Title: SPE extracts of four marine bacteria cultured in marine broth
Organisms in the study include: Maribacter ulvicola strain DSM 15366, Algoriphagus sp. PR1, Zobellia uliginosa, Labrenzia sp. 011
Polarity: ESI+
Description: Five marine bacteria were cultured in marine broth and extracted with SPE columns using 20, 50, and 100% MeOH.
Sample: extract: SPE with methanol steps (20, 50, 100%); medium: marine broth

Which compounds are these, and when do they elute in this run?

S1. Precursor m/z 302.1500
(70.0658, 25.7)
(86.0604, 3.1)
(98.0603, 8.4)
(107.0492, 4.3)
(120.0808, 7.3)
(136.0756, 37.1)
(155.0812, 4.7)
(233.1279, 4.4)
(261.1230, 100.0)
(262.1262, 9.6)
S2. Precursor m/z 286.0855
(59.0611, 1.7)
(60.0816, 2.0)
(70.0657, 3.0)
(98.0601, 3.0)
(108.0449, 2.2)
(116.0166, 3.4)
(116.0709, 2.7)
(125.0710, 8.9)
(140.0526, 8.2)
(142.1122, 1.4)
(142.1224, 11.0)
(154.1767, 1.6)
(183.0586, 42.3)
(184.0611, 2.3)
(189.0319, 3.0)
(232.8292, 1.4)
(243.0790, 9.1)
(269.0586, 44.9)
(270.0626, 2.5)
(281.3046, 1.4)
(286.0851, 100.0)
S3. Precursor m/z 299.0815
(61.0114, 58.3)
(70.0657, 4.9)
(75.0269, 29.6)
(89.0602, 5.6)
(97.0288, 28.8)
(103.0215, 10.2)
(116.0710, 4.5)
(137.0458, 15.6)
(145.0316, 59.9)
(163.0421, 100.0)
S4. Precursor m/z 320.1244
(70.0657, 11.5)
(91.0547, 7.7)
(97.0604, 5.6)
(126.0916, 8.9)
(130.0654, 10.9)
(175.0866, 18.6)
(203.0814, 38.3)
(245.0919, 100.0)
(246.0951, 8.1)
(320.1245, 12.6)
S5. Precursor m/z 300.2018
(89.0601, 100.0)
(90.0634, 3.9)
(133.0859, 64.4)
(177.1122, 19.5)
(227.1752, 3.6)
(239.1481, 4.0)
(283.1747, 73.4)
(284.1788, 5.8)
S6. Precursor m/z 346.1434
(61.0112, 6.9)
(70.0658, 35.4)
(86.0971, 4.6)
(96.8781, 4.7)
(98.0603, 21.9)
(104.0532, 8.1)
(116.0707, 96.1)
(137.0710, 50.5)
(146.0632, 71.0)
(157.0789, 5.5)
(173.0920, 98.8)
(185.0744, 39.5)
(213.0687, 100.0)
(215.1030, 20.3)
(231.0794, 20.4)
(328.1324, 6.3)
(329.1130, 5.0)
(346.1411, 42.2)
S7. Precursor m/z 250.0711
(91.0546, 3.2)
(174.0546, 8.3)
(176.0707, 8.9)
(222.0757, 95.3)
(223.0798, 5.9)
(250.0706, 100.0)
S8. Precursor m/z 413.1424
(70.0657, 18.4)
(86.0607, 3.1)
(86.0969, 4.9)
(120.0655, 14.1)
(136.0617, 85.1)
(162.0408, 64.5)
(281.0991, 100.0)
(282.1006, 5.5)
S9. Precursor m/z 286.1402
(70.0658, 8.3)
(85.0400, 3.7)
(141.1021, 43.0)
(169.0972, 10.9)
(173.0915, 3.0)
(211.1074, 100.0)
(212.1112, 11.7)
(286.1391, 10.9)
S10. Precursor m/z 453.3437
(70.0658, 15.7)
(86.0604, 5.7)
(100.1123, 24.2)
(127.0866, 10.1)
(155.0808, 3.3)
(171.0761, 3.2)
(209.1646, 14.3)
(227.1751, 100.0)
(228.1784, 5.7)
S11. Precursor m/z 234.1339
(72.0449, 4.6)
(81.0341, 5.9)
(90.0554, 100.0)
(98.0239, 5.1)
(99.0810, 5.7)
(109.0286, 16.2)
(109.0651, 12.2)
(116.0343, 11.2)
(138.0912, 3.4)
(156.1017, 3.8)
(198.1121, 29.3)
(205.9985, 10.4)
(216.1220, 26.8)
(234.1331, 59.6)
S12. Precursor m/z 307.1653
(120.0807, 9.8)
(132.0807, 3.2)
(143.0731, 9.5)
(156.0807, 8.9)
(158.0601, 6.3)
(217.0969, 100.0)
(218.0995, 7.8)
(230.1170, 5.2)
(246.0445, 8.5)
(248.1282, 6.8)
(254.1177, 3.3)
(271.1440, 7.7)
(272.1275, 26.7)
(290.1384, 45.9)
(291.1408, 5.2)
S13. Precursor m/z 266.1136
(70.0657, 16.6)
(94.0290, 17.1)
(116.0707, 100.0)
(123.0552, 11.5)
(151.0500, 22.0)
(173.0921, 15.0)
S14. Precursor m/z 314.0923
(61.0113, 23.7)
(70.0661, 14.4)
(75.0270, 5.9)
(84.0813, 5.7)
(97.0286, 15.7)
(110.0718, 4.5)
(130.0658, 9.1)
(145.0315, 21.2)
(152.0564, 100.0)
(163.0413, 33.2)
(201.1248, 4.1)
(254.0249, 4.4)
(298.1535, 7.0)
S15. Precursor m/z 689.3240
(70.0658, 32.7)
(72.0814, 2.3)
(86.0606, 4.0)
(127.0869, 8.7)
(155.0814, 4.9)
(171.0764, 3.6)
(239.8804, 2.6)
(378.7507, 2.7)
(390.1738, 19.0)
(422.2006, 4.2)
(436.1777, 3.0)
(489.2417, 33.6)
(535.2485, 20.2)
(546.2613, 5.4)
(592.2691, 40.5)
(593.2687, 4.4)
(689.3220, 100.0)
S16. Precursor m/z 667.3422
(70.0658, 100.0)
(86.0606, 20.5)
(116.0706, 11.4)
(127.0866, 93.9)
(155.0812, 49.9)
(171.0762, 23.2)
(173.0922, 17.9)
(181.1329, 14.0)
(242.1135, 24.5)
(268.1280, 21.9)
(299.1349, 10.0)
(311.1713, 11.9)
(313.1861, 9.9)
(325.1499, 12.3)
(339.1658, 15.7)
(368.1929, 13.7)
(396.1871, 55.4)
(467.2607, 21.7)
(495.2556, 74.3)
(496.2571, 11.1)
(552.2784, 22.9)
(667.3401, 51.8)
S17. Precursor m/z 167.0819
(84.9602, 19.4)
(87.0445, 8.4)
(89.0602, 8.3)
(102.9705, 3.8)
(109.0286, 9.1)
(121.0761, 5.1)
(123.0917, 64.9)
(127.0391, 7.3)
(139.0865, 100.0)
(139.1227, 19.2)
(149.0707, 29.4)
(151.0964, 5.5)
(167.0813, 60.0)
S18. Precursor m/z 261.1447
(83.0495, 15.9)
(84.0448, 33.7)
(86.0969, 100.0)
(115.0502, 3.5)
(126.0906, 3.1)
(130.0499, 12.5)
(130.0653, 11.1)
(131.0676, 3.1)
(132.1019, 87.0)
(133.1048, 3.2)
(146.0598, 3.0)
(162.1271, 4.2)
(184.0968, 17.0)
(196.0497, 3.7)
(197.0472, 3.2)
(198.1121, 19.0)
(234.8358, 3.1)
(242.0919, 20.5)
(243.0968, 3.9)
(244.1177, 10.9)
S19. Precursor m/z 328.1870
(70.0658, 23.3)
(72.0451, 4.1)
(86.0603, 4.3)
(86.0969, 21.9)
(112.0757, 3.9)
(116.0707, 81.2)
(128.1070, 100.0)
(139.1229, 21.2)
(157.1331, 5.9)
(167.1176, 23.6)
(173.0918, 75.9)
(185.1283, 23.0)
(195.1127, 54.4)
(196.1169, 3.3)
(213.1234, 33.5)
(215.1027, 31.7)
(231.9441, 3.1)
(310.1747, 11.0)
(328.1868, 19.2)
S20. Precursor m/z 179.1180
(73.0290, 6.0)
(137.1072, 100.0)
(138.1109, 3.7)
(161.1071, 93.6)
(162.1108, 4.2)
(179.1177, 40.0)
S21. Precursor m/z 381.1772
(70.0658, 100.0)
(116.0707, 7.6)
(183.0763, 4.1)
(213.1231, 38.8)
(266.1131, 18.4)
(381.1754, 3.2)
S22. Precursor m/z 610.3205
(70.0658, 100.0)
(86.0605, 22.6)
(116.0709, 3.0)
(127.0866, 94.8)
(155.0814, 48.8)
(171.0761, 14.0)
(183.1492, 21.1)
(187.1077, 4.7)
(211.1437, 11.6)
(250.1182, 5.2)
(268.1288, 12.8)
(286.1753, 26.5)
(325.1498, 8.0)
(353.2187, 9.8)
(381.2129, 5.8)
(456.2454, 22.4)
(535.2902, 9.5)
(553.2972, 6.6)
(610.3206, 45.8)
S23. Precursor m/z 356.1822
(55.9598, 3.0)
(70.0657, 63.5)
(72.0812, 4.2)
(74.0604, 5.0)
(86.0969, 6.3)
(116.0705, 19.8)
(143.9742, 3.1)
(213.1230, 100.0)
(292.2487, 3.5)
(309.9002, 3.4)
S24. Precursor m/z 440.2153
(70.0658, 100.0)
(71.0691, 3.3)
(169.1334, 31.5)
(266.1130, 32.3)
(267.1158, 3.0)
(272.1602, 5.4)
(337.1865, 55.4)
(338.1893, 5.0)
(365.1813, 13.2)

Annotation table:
S1 (302.1500): Ion formula probably C16H20N3O3+. RT 4.5 min.
Assigned peaks: 261.1230: C14H17N2O3+ (loss of C2H3N) | 233.1279: C13H17N2O2+ (loss of C3H3NO) | 155.0812: C7H11N2O2+ | 136.0756: C8H10NO+ | 120.0808: C8H10N+ | 107.0492: C7H7O+ | 98.0603: C5H8NO+ | 70.0658: C4H8N+
S2 (286.0855): Ion formula probably C11H16N3O4S+. RT 4.5 min.
Assigned peaks: 286.0851: C11H16N3O4S+ (precursor) | 269.0586: C11H13N2O4S+ (loss of NH3) | 243.0790: C10H15N2O3S+ (loss of HNCO) | 189.0319: C6H9N2O3S+ (loss of C5H7NO) | 183.0586: C8H11N2OS+ | 142.1224: C8H16NO+ | 140.0526: C7H10NS+ | 125.0710: C6H9N2O+ | 116.0709: C5H10NO2+ | 116.0166: C4H6NOS+ | 108.0449: C6H6NO+ | 98.0601: C5H8NO+ | 70.0657: C4H8N+ | 60.0816: C3H10N+
S3 (299.0815): Neutral formula C11H14N4O4S ([M+H]+); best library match 5'-Methylthioinosine, SMILES CSCC1OC(n2cnc3c(=O)nc[nH]c32)C(O)C1O. RT 4.2 min.
Assigned peaks: 163.0421: C6H11O3S+ | 145.0316: C6H9O2S+ | 137.0458: C5H5N4O+ | 103.0215: C4H7OS+ | 97.0288: C5H5O2+ | 75.0269: C3H7S+ | 61.0114: C2H5S+
S4 (320.1244): C15H18N3O5+; most likely C15H17N3O5 as [M+H]+. No structure assigned. Likely class: Carboxylic acids and derivatives. RT 4.6 min.
Possible structures for C15H17N3O5 [M+H]+ (probability): Oidioperazine B, CON1C(=O)C(CO)NC(=O)C1(O)Cc1c[nH]c2ccccc12 0.10 | O=C(O)CNC(=O)CC1NC(=O)C(Cc2ccccc2)NC1=O (in silico) 0.10 | CC(=O)NC(=Cc1ccc(NC(C)=O)cc1)C(=O)NCC(=O)O (in silico) 0.03 | other 0.77
Assigned peaks: 320.1245: C15H18N3O5+ (precursor) | 245.0919: C13H13N2O3+ (loss of C2H5NO2) | 203.0814: C11H11N2O2+ | 175.0866: C10H11N2O+ | 130.0654: C9H8N+ | 126.0916: C7H12NO+ | 91.0547: C7H7+ | 70.0657: C4H8N+
S5 (300.2018): [M+NH4]+ of C12H26O7: Hexaethylene glycol, OCCOCCOCCOCCOCCOCCO. Likely class: Organooxygen compounds. RT 4.4 min.
Possible structures for C12H26O7 [M+NH4]+ (probability): Hexaethylene glycol, OCCOCCOCCOCCOCCOCCO 0.94 | other 0.06
Assigned peaks: 283.1747: C12H27O7+ (loss of NH3) | 133.0859: C6H13O3+ | 89.0601: C4H9O2+
S6 (346.1434): C14H24N3O5S+; most likely C14H23N3O5S as [M+H]+. No structure assigned. RT 4.0 min.
Possible structures for C14H23N3O5S [M+H]+ (probability): CSCCC(NC(C)=O)C(=O)NCC(=O)N1CCCC1C(=O)O (in silico) 0.24 | other 0.76
Assigned peaks: 346.1411: C14H24N3O5S+ (precursor) | 328.1324: C14H22N3O4S+ (loss of H2O) | 231.0794: C9H15N2O3S+ | 215.1030: C9H15N2O4+ | 213.0687: C9H13N2O2S+ | 185.0744: C8H13N2OS+ | 173.0920: C7H13N2O3+ | 157.0789: C7H13N2S+ | 146.0632: C6H12NOS+ | 137.0710: C7H9N2O+ | 116.0707: C5H10NO2+ | 104.0532: C4H10NS+ | 98.0603: C5H8NO+ | 86.0971: C5H12N+ | 70.0658: C4H8N+ | 61.0112: C2H5S+
S7 (250.0711): Ion formula probably C12H12NO5+. RT 4.8 min.
Assigned peaks: 250.0706: C12H12NO5+ (precursor) | 222.0757: C11H12NO4+ (loss of CO) | 176.0707: C10H10NO2+ (loss of C2H2O3) | 174.0546: C10H8NO2+ (loss of C2H4O3)
S8 (413.1424): C15H20N6O8, [M+H]+: N6-Threonylcarbamoyladenosine or an isomer (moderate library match). CC(O)C(NC(=O)Nc1ncnc2c1ncn2C1OC(CO)C(O)C1O)C(=O)O. RT 4.4 min.
Assigned peaks: 281.0991: C10H13N6O4+ | 162.0408: C6H4N5O+ | 136.0617: C5H6N5+ | 120.0655: C4H10NO3+
S9 (286.1402): C12H20N3O5+; most likely C12H19N3O5 as [M+H]+. No structure assigned. Likely class: Carboxylic acids and derivatives. RT 4.0 min.
Possible structures for C12H19N3O5 [M+H]+ (probability): CC(C)CC1NC(=O)C(CC(=O)NCC(=O)O)NC1=O (in silico) 0.20 | other 0.80
Assigned peaks: 286.1391: C12H20N3O5+ (precursor) | 211.1074: C10H15N2O3+ (loss of C2H5NO2) | 169.0972: C8H13N2O2+ | 141.1021: C7H13N2O+ | 70.0658: C4H8N+
S10 (453.3437): Ion formula C24H45N4O4+; adduct and structure open. RT 4.5 min.
Assigned peaks: 227.1751: C12H23N2O2+ | 209.1646: C12H21N2O+ | 127.0866: C6H11N2O+ | 100.1123: C6H14N+ | 86.0604: C4H8NO+ | 70.0658: C4H8N+
S11 (234.1339): C10H20NO5+; most likely C10H19NO5 as [M+H]+. No structure assigned. RT 4.2 min.
Possible structures for C10H19NO5 [M+H]+ (probability): CC(O)C(C)(C)C(O)C(=O)NCCC(=O)O 0.20 | CCC(C)(CO)C(O)C(=O)NCCC(=O)O (in silico) 0.10 | CC(C)(CCO)C(O)C(=O)NCCC(=O)O 0.03 | other 0.67
Assigned peaks: 234.1331: C10H20NO5+ (precursor) | 216.1220: C10H18NO4+ (loss of H2O) | 198.1121: C10H16NO3+ (loss of 2 H2O) | 116.0343: C4H6NO3+ | 109.0651: C7H9O+ | 109.0286: C6H5O2+ | 99.0810: C6H11O+ | 98.0239: C4H4NO2+ | 90.0554: C3H8NO2+ | 81.0341: C5H5O+ | 72.0449: C3H6NO+
S12 (307.1653): Ion formula C16H23N2O4+; adduct and structure open. Likely class: Indoles and derivatives. RT 4.6 min.
Assigned peaks: 290.1384: C16H20NO4+ (loss of NH3) | 272.1275: C16H18NO3+ (loss of H2O + NH3) | 271.1440: C16H19N2O2+ (loss of 2 H2O) | 248.1282: C14H18NO3+ (loss of C2H5NO) | 230.1170: C14H16NO2+ (loss of C2H7NO2) | 217.0969: C12H13N2O2+ (loss of C4H10O2) | 158.0601: C10H8NO+ | 156.0807: C11H10N+ | 120.0807: C8H10N+
S13 (266.1136): C12H16N3O4+; most likely C12H15N3O4 as [M+H]+. No structure assigned. Likely class: Carboxylic acids and derivatives. RT 4.7 min.
Possible structures for C12H15N3O4 [M+H]+ (probability): O=C(NCC(=O)N1CCCC1C(=O)O)c1ccc[nH]1 (in silico) 0.21 | other 0.79
Assigned peaks: 173.0921: C7H13N2O3+ (loss of C5H3NO) | 151.0500: C7H7N2O2+ | 123.0552: C6H7N2O+ | 116.0707: C5H10NO2+ | 94.0290: C5H4NO+ | 70.0657: C4H8N+
S14 (314.0923): C11H16N5O4S+; most likely C11H15N5O4S as [M+H]+. No structure assigned. Likely class: 5'-deoxyribonucleosides. RT 4.2 min.
Possible structures for C11H15N5O4S [M+H]+ (probability): CSCC1OC(n2cnc3c(=O)[nH]c(N)nc32)C(O)C1O 0.51 | CSCC1OC(n2c(=O)[nH]c3c(N)ncnc32)C(O)C1O 0.04 | other 0.45
Assigned peaks: 152.0564: C5H6N5O+ | 145.0315: C6H9O2S+ | 130.0658: C9H8N+ | 110.0718: C5H8N3+ | 97.0286: C5H5O2+ | 84.0813: C5H10N+ | 75.0270: C3H7S+ | 70.0661: C4H8N+ | 61.0113: C2H5S+
S15 (689.3240): C29H46N8NaO10+; most likely C29H46N8O10 as [M+Na]+. No structure assigned. Likely class: Polypeptides. Another ion of the same compound would help confirm this. RT 4.1 min.
Assigned peaks: 689.3220: C29H46N8NaO10+ (precursor) | 171.0764: C7H11N2O3+ | 155.0814: C7H11N2O2+ | 127.0869: C6H11N2O+ | 86.0606: C4H8NO+ | 72.0814: C4H10N+ | 70.0658: C4H8N+
S16 (667.3422): C29H47N8O10+; most likely C29H46N8O10 as [M+H]+. No structure assigned. RT 4.1 min.
Assigned peaks: 667.3401: C29H47N8O10+ (precursor) | 495.2556: C22H35N6O7+ | 181.1329: C10H17N2O+ | 173.0922: C7H13N2O3+ | 171.0762: C7H11N2O3+ | 155.0812: C7H11N2O2+ | 127.0866: C6H11N2O+ | 116.0706: C5H10NO2+ | 86.0606: C4H8NO+ | 70.0658: C4H8N+
S17 (167.0819): C8H11N2O2+; most likely C8H10N2O2 as [M+H]+. No structure assigned. RT 4.3 min.
Possible structures for C8H10N2O2 [M+H]+ (probability): CCc1nc(C(=O)O)cnc1C (in silico) 0.04 | CCc1ncc(C)nc1C(=O)O (in silico) 0.04 | CCCc1cncc(C(=O)O)n1 (in silico) 0.04 | other 0.88
Assigned peaks: 167.0813: C8H11N2O2+ (precursor) | 149.0707: C8H9N2O+ (loss of H2O) | 139.0865: C7H11N2O+ (loss of CO) | 123.0917: C7H11N2+ (loss of CO2) | 121.0761: C7H9N2+ (loss of CH2O2) | 109.0286: C6H5O2+ (loss of C2H6N2) | 87.0445: C4H7O2+ (loss of C4H4N2)
S18 (261.1447): Tentative: gamma-Glutamylleucine (C11H20N2O5, [M+H]+), CC(C)CC(NC(=O)CCC(N)C(=O)O)C(=O)O, or a close isomer. (Organic acids and derivatives > Carboxylic acids and derivatives). RT 4.0 min.
Assigned peaks: 244.1177: C11H18NO5+ (loss of NH3) | 198.1121: C10H16NO3+ (loss of CH5NO2) | 132.1019: C6H14NO2+ | 130.0499: C5H8NO3+ | 86.0969: C5H12N+ | 84.0448: C4H6NO+
S19 (328.1870): C15H26N3O5+; most likely C15H25N3O5 as [M+H]+. No structure assigned. RT 4.6 min.
Assigned peaks: 328.1868: C15H26N3O5+ (precursor) | 310.1747: C15H24N3O4+ (loss of H2O) | 215.1027: C9H15N2O4+ | 213.1234: C10H17N2O3+ | 195.1127: C10H15N2O2+ | 185.1283: C9H17N2O2+ | 173.0918: C7H13N2O3+ | 167.1176: C9H15N2O+ | 157.1331: C8H17N2O+ | 139.1229: C8H15N2+ | 128.1070: C7H14NO+ | 116.0707: C5H10NO2+ | 86.0969: C5H12N+ | 86.0603: C4H8NO+ | 72.0451: C3H6NO+ | 70.0658: C4H8N+
S20 (179.1180): Ion formula C10H15N2O+; adduct and structure open. Likely class: Benzene and substituted derivatives. RT 4.5 min.
Assigned peaks: 179.1177: C10H15N2O+ (precursor) | 161.1071: C10H13N2+ (loss of H2O) | 137.1072: C8H13N2+ (loss of C2H2O)
S21 (381.1772): C17H25N4O6+; most likely C17H24N4O6 as [M+H]+. No structure assigned. RT 4.0 min.
Possible structures for C17H24N4O6 [M+H]+ (probability): O=C1CCC(C(=O)NCC(=O)N2CCCC2C(=O)N2CCCC2C(=O)O)N1 (in silico) 0.20 | other 0.80
Assigned peaks: 381.1754: C17H25N4O6+ (precursor) | 266.1131: C12H16N3O4+ | 213.1231: C10H17N2O3+ | 183.0763: C8H11N2O3+ | 116.0707: C5H10NO2+ | 70.0658: C4H8N+
S22 (610.3205): C27H44N7O9+; most likely C27H43N7O9 as [M+H]+. No structure assigned. RT 4.4 min.
Possible structures for C27H43N7O9 [M+H]+ (probability): CC(C)CC(NC(=O)C1CCCN1C(=O)CNC(=O)C1CC(O)CN1C(=O)C1CCCN1C(=O)CN)C(=O)NCC(=O)O (in silico) 0.18 | other 0.82
Assigned peaks: 610.3206: C27H44N7O9+ (precursor) | 553.2972: C25H41N6O8+ (loss of C2H3NO) | 535.2902: C25H39N6O7+ (loss of C2H5NO2) | 456.2454: C20H34N5O7+ | 286.1753: C13H24N3O4+ | 268.1288: C12H18N3O4+ | 250.1182: C12H16N3O3+ | 211.1437: C11H19N2O2+ | 187.1077: C8H15N2O3+ | 183.1492: C10H19N2O+ | 171.0761: C7H11N2O3+ | 155.0814: C7H11N2O2+ | 127.0866: C6H11N2O+ | 86.0605: C4H8NO+ | 70.0658: C4H8N+
S23 (356.1822): C16H26N3O6+; most likely C16H25N3O6 as [M+H]+. No structure assigned. Likely class: Polypeptides. RT 4.1 min.
Assigned peaks: 213.1230: C10H17N2O3+ | 116.0705: C5H10NO2+ | 86.0969: C5H12N+ | 74.0604: C3H8NO+ | 72.0812: C4H10N+ | 70.0657: C4H8N+
S24 (440.2153): C19H30N5O7+; most likely C19H29N5O7 as [M+H]+. No structure assigned. Likely class: Polypeptides. RT 4.3 min.
Possible structures for C19H29N5O7 [M+H]+ (probability): CC(C)C(NC(=O)C1CCCN1C(=O)CNC(=O)C1CCC(=O)N1)C(=O)NCC(=O)O (in silico) 0.22 | other 0.78
Assigned peaks: 365.1813: C17H25N4O5+ (loss of C2H5NO2) | 337.1865: C16H25N4O4+ | 272.1602: C12H22N3O4+ | 266.1130: C12H16N3O4+ | 169.1334: C9H17N2O+ | 70.0658: C4H8N+
